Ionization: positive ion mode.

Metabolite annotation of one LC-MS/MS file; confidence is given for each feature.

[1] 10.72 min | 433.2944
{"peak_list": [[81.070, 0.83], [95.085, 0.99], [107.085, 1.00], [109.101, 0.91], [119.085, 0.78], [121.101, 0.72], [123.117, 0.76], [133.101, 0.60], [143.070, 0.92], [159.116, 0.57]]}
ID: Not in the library, but it fragments like 5-[5-(acetyloxymethyl)-1,2,4a-trimethyl-7-oxo-3,4,8,8a-tetrahydro-2H-naphthalen-1-yl]-3-methylpentanoic acid (CC(=O)OCC1=CC(=O)CC2C1(C)CCC(C)C2(C)CCC(C)CC(=O)O) offset by +54.0470 = +C4H6. (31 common, 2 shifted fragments) Ion C26H41O5+, neutral C26H40O5. Treat the relationship as a lead only.

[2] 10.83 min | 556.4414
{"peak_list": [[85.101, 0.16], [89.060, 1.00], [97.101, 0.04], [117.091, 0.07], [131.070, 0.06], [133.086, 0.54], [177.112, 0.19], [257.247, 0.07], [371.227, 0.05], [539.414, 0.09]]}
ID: Level 3: related to the [M+NH4]+ ion of Polidocanol, CCCCCCCCCCCCOCCOCCOCCOCCOCCOCCOCCOCCOCCO, with -C2H4O (-44.0262 Da). 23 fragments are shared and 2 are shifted. So [M+NH4]+ of C28H58O9. The formula is firmer than the structure.

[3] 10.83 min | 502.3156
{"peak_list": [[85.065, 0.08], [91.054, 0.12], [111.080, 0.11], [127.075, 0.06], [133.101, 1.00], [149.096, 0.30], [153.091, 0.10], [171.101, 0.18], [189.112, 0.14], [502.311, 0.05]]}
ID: [M+NH4]+ of C29H40O6; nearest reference CCCc1ccc(C2OC(C(O)CO)C3OC(c4ccc(CCC)cc4)OC(CCC)C3O2)cc1, or a close isomer.

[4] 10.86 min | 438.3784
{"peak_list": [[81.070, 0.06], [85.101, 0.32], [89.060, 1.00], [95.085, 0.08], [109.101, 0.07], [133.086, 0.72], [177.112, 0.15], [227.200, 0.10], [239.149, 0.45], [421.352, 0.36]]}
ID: Ion C23H52NO6+, likely [M+NH4]+ of C23H48O6; structure open. Likely class: Organooxygen compounds.
Possible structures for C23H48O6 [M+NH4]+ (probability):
- 2-[2-[2-[2-(2-tridecoxyethoxy)ethoxy]ethoxy]ethoxy]ethanol, CCCCCCCCCCCCCOCCOCCOCCOCCOCCO: 30%
- none of these: 70%

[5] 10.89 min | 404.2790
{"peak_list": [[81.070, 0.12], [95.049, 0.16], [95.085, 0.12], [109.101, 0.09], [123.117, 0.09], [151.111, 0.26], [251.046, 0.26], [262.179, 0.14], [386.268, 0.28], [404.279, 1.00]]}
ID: Ion formula C24H38NO4+; adduct and structure open.

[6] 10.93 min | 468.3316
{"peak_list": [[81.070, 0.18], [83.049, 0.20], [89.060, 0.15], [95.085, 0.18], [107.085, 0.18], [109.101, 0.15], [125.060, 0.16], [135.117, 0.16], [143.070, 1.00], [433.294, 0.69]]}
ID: Ion formula C26H46NO6+; adduct and structure open.

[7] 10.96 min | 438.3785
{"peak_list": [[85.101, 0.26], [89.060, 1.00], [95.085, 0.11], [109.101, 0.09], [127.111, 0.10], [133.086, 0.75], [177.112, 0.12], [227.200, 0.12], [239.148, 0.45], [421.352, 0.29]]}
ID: Ion C23H52NO6+, likely [M+NH4]+ of C23H48O6; structure open. Likely class: Organooxygen compounds.
Possible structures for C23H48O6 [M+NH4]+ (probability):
- 2-[2-[2-[2-(2-tridecoxyethoxy)ethoxy]ethoxy]ethoxy]ethanol, CCCCCCCCCCCCCOCCOCCOCCOCCOCCO: 30%
- none of these: 70%

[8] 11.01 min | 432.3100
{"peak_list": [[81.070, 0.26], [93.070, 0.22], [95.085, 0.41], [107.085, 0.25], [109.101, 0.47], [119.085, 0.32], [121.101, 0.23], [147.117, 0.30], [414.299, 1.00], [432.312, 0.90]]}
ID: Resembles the [M+H-2H2O]+ spectrum of a known compound (CC1CCC2(CO)C(C(=O)O)=CCCC2C1(C)CCC(CO)CCO, m/z 319.2268); the precursor differs by +C6H11NO. (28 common, 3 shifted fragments) Ion formula C26H42NO4+. Treat the relationship as a lead only.

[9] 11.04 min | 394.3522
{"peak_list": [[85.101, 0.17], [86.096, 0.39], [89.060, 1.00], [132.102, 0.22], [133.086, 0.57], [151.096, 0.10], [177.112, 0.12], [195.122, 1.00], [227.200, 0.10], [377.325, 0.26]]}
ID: Ion formula C21H48NO5+; adduct and structure open. Likely class: Organooxygen compounds.

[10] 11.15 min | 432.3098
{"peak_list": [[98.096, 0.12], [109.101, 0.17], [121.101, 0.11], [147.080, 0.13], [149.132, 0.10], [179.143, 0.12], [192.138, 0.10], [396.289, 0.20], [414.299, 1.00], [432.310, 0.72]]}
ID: Ion formula C26H42NO4+; adduct and structure open.

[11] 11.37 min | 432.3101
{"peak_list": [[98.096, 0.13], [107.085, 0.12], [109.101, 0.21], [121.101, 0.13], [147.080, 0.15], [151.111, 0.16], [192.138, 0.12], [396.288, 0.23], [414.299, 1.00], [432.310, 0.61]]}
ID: Ion formula C26H42NO4+; adduct and structure open.

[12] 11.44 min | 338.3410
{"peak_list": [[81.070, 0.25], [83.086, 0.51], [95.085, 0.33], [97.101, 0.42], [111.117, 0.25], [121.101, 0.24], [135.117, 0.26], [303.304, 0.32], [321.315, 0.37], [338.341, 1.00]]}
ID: Ion formula C22H44NO+; adduct and structure open. Likely class: Fatty Acyls.

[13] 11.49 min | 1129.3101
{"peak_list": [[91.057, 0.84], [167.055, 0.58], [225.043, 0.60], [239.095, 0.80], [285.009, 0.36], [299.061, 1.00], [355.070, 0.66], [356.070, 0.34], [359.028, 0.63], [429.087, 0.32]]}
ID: No confident match or formula.

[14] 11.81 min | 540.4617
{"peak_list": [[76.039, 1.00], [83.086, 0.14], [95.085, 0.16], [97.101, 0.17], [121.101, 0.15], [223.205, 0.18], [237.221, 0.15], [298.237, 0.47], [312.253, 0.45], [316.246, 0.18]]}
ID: Ion formula C32H62NO5+; adduct and structure open. Likely class: Carboxylic acids and derivatives.

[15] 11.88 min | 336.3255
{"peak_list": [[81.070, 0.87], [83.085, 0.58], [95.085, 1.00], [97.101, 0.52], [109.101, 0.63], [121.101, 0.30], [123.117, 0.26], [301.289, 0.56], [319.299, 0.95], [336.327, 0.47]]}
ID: Ion formula C22H42NO+; adduct and structure open.

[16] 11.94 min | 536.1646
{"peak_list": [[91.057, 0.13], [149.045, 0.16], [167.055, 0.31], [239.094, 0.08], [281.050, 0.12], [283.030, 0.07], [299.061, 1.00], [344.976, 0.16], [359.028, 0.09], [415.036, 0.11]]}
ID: No annotation.

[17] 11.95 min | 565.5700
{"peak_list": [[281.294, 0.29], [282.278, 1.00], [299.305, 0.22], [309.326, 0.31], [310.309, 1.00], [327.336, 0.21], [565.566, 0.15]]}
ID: Unknown.

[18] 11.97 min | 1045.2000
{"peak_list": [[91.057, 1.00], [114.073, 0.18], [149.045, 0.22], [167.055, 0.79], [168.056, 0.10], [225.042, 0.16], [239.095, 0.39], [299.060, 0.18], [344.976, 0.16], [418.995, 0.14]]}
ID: No confident match or formula.

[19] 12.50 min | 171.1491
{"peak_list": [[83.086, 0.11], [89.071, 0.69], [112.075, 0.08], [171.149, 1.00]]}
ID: Ion C9H19N2O+, likely [M+H]+ of C9H18N2O; structure open.

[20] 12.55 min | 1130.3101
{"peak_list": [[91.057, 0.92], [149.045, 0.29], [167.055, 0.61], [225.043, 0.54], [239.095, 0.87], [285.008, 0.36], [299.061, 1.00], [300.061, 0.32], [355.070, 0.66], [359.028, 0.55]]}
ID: No confident match or formula.

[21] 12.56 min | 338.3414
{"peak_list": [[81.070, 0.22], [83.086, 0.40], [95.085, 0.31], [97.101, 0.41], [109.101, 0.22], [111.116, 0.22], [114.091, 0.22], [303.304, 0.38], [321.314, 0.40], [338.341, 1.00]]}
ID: Ion C22H44NO+, likely [M+H]+ of C22H43NO; structure open.

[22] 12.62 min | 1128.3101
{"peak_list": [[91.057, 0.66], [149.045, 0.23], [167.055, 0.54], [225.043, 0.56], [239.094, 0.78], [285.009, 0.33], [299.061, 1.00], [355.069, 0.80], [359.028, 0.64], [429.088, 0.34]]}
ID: No annotation.

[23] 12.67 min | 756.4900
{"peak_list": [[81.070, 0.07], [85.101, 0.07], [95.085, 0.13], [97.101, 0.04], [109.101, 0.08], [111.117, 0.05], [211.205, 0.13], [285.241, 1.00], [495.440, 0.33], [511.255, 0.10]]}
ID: sulfoquinovosyldiacylglycerol; SQDG 14:0_14:0; C37H70O12S; [M+NH4]+. The spectrum gives chain length, not branching or attachment site.

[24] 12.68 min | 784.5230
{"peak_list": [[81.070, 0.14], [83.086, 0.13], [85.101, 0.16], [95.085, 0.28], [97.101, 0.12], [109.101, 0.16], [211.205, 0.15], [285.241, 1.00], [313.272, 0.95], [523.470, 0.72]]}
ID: [M+NH4]+ of SQDG 14:0_16:0, C39H74O12S (rule-based lipid annotation).

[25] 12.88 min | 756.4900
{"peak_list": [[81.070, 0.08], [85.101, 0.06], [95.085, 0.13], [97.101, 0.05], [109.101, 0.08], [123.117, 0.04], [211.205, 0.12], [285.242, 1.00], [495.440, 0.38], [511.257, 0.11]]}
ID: Lipid: SQDG 14:0_14:0 (C37H70O12S, [M+NH4]+).

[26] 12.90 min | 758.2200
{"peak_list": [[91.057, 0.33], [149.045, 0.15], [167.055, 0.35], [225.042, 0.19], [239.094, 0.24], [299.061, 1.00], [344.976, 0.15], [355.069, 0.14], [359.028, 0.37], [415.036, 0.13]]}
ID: No confident match or formula.

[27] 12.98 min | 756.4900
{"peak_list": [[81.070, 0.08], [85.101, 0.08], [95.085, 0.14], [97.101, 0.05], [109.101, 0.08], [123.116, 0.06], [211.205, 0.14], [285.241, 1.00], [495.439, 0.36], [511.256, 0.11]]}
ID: Fragments are those of a sulfoquinovosyldiacylglycerol. Mass fits SQDG 14:0_14:0, C37H70O12S, as [M+NH4]+.

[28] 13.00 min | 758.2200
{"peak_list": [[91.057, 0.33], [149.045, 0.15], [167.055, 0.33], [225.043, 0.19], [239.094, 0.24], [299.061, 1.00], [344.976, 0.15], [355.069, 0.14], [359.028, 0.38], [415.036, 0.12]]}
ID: No annotation.

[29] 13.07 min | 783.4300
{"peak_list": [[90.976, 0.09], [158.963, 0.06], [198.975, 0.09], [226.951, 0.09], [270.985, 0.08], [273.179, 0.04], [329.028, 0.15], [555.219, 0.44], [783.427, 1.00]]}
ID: No confident match or formula.

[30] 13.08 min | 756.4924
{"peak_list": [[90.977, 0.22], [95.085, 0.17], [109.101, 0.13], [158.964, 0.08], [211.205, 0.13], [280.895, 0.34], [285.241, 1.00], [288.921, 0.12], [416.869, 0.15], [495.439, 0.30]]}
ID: sulfoquinovosyldiacylglycerol; SQDG 14:0_14:0; C37H70O12S; [M+NH4]+.
